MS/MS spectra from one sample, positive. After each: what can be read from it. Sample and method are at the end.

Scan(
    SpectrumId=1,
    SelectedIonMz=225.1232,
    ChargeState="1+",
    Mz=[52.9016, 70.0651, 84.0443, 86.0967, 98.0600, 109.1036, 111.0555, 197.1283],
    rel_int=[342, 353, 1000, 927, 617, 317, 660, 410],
    annotation=["", "C4H8N+", "C4H6NO+", "C5H12N+", "C5H8NO+", "", "C5H7N2O+", "C10H17N2O2+"]
)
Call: Composition C11H17N2O3+; not identified further. Retention time: 0.1 min. CE 50.

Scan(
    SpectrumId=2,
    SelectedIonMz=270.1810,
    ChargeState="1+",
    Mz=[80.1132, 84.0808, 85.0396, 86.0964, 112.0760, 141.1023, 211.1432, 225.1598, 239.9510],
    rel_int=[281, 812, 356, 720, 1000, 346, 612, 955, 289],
    annotation=["", "C5H10N+", "C3H5N2O+", "C5H12N+", "C6H10NO+", "C7H13N2O+", "C11H19N2O2+", "C12H21N2O2+", ""]
)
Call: Composition C13H24N3O3+; not identified further. Class: Carboxylic acids and derivatives. Retention time: 0.1 min. CE 50.

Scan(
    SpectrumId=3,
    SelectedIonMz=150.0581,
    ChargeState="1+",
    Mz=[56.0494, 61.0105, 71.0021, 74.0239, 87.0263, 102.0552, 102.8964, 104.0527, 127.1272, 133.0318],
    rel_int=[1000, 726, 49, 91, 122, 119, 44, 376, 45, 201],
    annotation=["C3H6N+", "C2H5S+", "", "C2H4NO2+", "C4H7S+", "C4H8NO2+", "", "C4H10NS+", "", "C5H9O2S+"]
)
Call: Neutral formula C5H11NO2S ([M+H]+); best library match Methionine, SMILES CSCCC(N)C(=O)O. Retention time: 0.3 min. CE 50.

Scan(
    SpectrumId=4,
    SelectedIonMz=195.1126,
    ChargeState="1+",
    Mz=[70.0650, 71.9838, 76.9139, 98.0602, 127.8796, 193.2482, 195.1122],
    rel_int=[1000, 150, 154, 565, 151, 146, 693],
    annotation=["C4H8N+", "", "", "C5H8NO+", "", "", "C10H15N2O2+ (precursor)"]
)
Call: Composition C10H15N2O2+; not identified further. Retention time: 0.1 min. CE 50.

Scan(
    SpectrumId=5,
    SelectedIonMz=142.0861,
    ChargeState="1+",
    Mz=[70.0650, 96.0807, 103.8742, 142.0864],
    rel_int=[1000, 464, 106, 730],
    annotation=["C4H8N+", "C6H10N+", "", "C7H12NO2+ (precursor)"]
)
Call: Composition C7H12NO2+; not identified further. Retention time: 0.1 min. CE 50.
Possible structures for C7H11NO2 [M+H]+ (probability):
  ethenyl (2S)-pyrrolidine-2-carboxylate, C=COC(=O)C1CCCN1 5%
  1-ethenylpyrrolidine-2-carboxylic acid, C=CN1CCCC1C(=O)O 5%
  CC1OC(=O)C2CCCN12 3%
  not listed 87%

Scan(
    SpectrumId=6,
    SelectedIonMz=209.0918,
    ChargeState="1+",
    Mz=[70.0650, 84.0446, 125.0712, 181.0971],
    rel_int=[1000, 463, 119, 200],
    annotation=["C4H8N+", "C4H6NO+", "C6H9N2O+", "C9H13N2O2+"]
)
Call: Composition C10H13N2O3+; not identified further. Retention time: 0.3 min. CE 50.
Possible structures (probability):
  1,7-diazatricyclo[7.3.0.03,7]dodecane-2,6,8-trione, O=C1C2CCC(=O)N2C(=O)C2CCCN12 as [M+H]+ 21%
  Cyclo(Pro-Glu), O=C(O)CCC1NC(=O)C2CCCN2C1=O as [M+H-H2O]+ 10%
  PyroGlu-Pro, O=C1CCC(C(=O)N2CCCC2C(=O)O)N1 as [M+H-H2O]+ 6%
  not listed 63%

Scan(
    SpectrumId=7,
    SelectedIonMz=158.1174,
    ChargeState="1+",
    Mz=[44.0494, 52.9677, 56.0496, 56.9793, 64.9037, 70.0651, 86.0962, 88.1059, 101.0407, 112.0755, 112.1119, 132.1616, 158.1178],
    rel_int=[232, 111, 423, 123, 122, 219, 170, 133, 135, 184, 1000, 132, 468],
    annotation=["C2H6N+", "", "C3H6N+", "", "", "C4H8N+", "C5H12N+", "", "", "C6H10NO+", "C7H14N+", "", "C8H16NO2+ (precursor)"]
)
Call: Likely formula C8H15NO2 ([M+H]+, ion C8H16NO2+). Retention time: 0.1 min. CE 50.
Possible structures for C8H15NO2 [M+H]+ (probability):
  2-(ethenylamino)-4-methylpentanoic acid, C=CNC(CC(C)C)C(=O)O 15%
  2-methyl-4-(2-methylpropyl)-1,3-oxazolidin-5-one, CC(C)CC1NC(C)OC1=O 9%
  2-(pentylideneamino)propanoic acid, CCCCC=NC(C)C(=O)O 6%
  C=CNC(C(=O)O)C(C)CC (in silico) 5%
  not listed 65%

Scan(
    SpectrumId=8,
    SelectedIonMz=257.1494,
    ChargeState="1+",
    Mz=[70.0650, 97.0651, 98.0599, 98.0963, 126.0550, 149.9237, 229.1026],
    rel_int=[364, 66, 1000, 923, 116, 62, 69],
    annotation=["C4H8N+", "C6H9O+", "C5H8NO+", "C6H12N+", "C6H8NO2+", "", ""]
)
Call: Composition C12H21N2O4+; not identified further. Retention time: 0.2 min. CE 50.
Possible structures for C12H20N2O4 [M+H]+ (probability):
  CCC(C)C(NC(=O)C1CCCN1C=O)C(=O)O (in silico) 6%
  CC(C)CC(NC(=O)C1CCCN1C=O)C(=O)O (in silico) 4%
  not listed 90%

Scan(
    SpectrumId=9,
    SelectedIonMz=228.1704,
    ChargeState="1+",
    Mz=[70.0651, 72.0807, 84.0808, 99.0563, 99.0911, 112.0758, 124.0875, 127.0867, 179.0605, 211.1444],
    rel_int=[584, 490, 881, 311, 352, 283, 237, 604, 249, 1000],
    annotation=["C4H8N+", "C4H10N+", "C5H10N+", "", "C5H11N2+", "C6H10NO+", "C6H10N3+", "C6H11N2O+", "", "C11H19N2O2+"]
)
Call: Composition C11H22N3O2+; not identified further. Retention time: 0.3 min. CE 50.

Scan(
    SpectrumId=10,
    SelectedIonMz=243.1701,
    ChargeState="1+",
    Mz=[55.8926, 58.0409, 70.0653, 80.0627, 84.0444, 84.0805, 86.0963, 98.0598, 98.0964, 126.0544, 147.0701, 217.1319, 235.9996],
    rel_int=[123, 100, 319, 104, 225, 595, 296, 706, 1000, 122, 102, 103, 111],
    annotation=["", "", "C4H8N+", "", "C4H6NO+", "C5H10N+", "C5H12N+", "C5H8NO+", "C6H12N+", "C6H8NO2+", "", "", ""]
)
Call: Composition C12H23N2O3+; not identified further. Retention time: 0.1 min. CE 50.

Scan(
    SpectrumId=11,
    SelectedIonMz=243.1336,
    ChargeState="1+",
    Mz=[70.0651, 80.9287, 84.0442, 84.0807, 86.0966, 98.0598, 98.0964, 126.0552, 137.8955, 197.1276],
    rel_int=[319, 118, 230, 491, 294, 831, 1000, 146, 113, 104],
    annotation=["C4H8N+", "", "C4H6NO+", "C5H10N+", "C5H12N+", "C5H8NO+", "C6H12N+", "C6H8NO2+", "", "C10H17N2O2+"]
)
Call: Composition C11H19N2O4+; not identified further. Retention time: 0.2 min. CE 50.

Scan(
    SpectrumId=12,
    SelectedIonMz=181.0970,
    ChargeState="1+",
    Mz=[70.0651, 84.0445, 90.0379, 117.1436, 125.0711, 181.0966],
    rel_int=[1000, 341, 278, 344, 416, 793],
    annotation=["C4H8N+", "C4H6NO+", "", "", "C6H9N2O+", "C9H13N2O2+ (precursor)"]
)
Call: Composition C9H13N2O2+; not identified further. Retention time: 0.1 min. CE 50.

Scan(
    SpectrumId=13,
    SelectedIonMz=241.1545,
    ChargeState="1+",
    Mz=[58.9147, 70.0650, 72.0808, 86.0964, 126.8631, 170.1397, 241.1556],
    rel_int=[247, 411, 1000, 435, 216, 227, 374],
    annotation=["", "C4H8N+", "C4H10N+", "C5H12N+", "", "", "C12H21N2O3+ (precursor)"]
)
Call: Composition C12H21N2O3+; not identified further. Retention time: 0.2 min. CE 50.

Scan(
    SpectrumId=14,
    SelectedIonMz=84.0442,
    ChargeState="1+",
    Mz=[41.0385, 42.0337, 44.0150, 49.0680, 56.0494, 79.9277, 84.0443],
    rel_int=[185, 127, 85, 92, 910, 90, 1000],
    annotation=["C3H5+", "C2H4N+", "", "", "C3H6N+", "", "C4H6NO+ (precursor)"]
)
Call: Composition C4H6NO+; not identified further. May be an in-source fragment. Retention time: 0.2 min. CE 50.

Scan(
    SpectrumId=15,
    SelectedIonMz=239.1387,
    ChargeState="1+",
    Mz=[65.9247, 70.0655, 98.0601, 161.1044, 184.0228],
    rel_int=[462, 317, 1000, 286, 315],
    annotation=["", "C4H8N+", "C5H8NO+", "", ""]
)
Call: Composition C12H19N2O3+; not identified further. Retention time: 0.3 min. CE 50.

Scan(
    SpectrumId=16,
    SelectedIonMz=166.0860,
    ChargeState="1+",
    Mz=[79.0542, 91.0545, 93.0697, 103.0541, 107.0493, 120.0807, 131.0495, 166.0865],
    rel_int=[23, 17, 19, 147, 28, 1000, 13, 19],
    annotation=["C6H7+", "C7H7+", "C7H9+", "C8H7+", "C7H7O+", "C8H10N+", "C9H7O+", "C9H12NO2+ (precursor)"]
)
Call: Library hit: Phenylalanine; C9H11NO2; [M+H]+; NC(Cc1ccccc1)C(=O)O. Retention time: 0.3 min. CE 50.

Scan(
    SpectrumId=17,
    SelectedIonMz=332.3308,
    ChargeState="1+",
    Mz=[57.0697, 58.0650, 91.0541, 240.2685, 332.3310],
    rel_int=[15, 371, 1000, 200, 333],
    annotation=["", "C3H8N+", "C7H7+", "C16H34N+", "C23H42N+ (precursor)"]
)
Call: Benzyl-dimethyl-tetradecylammonium, CCCCCCCCCCCCCC[N+](C)(C)Cc1ccccc1 or a close isomer (C23H42N, [M]+). Retention time: 0.1 min. CE 50.
Possible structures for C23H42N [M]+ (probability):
  Benzyl-dimethyl-tetradecylammonium, CCCCCCCCCCCCCC[N+](C)(C)Cc1ccccc1 96%
  not listed 4%

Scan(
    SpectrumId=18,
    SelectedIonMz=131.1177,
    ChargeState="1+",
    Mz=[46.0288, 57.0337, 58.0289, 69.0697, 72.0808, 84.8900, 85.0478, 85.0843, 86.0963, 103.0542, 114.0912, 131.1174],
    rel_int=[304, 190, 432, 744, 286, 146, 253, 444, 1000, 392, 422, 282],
    annotation=["CH4NO+", "C3H5O+", "C2H4NO+", "C5H9+", "C4H10N+", "", "", "", "C5H12N+", "", "C6H12NO+", "C6H15N2O+ (precursor)"]
)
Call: Likely formula C6H14N2O ([M+H]+, ion C6H15N2O+). Retention time: 0.1 min. CE 50.
Possible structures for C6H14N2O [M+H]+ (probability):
  N-(5-aminopentyl)formamide, NCCCCCNC=O 45%
  not listed 55%

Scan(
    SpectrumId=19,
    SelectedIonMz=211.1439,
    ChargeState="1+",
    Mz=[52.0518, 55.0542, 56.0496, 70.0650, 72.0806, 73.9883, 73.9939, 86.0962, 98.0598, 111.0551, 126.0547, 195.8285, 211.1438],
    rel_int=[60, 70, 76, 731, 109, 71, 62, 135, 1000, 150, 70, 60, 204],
    annotation=["", "C4H7+", "C3H6N+", "C4H8N+", "C4H10N+", "", "", "C5H12N+", "C5H8NO+", "C5H7N2O+", "C6H8NO2+", "", "C11H19N2O2+ (precursor)"]
)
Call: Composition C11H19N2O2+; not identified further. Retention time: 0.2 min. CE 50.

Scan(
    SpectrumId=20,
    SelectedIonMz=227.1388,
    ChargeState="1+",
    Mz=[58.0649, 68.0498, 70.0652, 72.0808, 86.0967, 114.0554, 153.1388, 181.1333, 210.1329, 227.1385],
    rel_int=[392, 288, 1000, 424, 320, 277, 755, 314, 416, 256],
    annotation=["C3H8N+", "C4H6N+", "C4H8N+", "C4H10N+", "C5H12N+", "C5H8NO2+", "C9H17N2+", "C10H17N2O+", "", "C11H19N2O3+ (precursor)"]
)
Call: Likely formula C11H18N2O3 ([M+H]+, ion C11H19N2O3+). Retention time: 0.1 min. CE 50.
Possible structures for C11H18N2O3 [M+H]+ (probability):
  cyclo(L-Leu-L-4-Hyp), CC(C)CC1NC(=O)C2CC(O)CN2C1=O 12%
  CC(C)CC1NC(=O)C2C(O)CCN2C1=O 10%
  CCC(C)C1NC(=O)C2C(O)CCN2C1=O 7%
  CCC(C)C1NC(=O)C2CCC(O)N2C1=O 4%
  Staphyloamide A, CCC(C)C1NC(=O)C2(O)CCCN2C1=O 4%
  not listed 63%

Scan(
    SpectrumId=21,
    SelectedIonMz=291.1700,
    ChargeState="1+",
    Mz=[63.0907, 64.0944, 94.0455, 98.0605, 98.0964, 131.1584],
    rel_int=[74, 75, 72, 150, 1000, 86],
    annotation=["", "", "", "C5H8NO+", "C6H12N+", ""]
)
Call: Likely formula C16H22N2O3 ([M+H]+, ion C16H23N2O3+). Class: Benzene and substituted derivatives. Retention time: 0.1 min. CE 50.
Possible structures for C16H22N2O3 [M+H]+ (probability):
  ethyl piperidinoacetylaminobenzoate, CCOC(=O)c1ccc(NC(=O)CN2CCCCC2)cc1 49%
  not listed 51%

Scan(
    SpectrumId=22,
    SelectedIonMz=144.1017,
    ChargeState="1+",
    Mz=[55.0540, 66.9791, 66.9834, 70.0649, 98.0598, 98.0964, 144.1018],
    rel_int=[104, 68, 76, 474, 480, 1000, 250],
    annotation=["C4H7+", "", "", "C4H8N+", "C5H8NO+", "C6H12N+", "C7H14NO2+ (precursor)"]
)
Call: Composition C7H14NO2+; not identified further. Retention time: 0.1 min. CE 50.

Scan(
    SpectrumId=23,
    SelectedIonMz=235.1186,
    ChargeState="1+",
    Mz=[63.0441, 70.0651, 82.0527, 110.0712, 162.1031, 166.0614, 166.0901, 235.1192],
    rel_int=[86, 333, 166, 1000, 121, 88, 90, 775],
    annotation=["", "C4H8N+", "", "C5H8N3+", "C9H12N3+", "C7H8N3O2+", "", "C11H15N4O2+ (precursor)"]
)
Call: Neutral formula C11H14N4O2 ([M+H]+); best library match Cyclo(his-pro), SMILES c1ncc(CC2NC(=O)C3CCCN3C2=O)[nH]1. Retention time: 0.3 min. CE 50.

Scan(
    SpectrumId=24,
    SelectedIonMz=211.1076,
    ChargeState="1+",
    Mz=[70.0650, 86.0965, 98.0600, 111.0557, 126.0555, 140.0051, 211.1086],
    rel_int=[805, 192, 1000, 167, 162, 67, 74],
    annotation=["C4H8N+", "C5H12N+", "C5H8NO+", "C5H7N2O+", "C6H8NO2+", "", "C10H15N2O3+ (precursor)"]
)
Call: Composition C10H15N2O3+; not identified further. Retention time: 0.2 min. CE 50.
Possible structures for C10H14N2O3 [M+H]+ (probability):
  Cyclic-Pro-hyp, O=C1C2CC(O)CN2C(=O)C2CCCN12 11%
  not listed 89%

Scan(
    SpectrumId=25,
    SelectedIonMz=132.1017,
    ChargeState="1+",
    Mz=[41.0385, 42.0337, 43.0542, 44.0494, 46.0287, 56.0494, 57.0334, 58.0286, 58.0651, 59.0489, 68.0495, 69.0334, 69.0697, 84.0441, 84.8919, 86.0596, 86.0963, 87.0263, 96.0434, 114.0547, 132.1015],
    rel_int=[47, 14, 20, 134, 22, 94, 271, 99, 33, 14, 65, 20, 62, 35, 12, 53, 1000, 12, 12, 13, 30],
    annotation=["C3H5+", "", "", "C2H6N+", "", "C3H6N+", "C3H5O+", "C2H4NO+", "", "", "C4H6N+", "", "C5H9+", "", "", "C4H8NO+", "C5H12N+", "", "", "", "C6H14NO2+ (precursor)"]
)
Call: Composition C6H14NO2+; not identified further. Class: Carboxylic acids and derivatives. Retention time: 0.0 min. CE 50.

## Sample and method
Organism or sample type: Escherichia coli
MS platform: Thermo Orbitrap Exploris 240
Time: 2 h
Strain: clinical isolate
Treatment: untreated growth control
Material: culture supernatant
Project: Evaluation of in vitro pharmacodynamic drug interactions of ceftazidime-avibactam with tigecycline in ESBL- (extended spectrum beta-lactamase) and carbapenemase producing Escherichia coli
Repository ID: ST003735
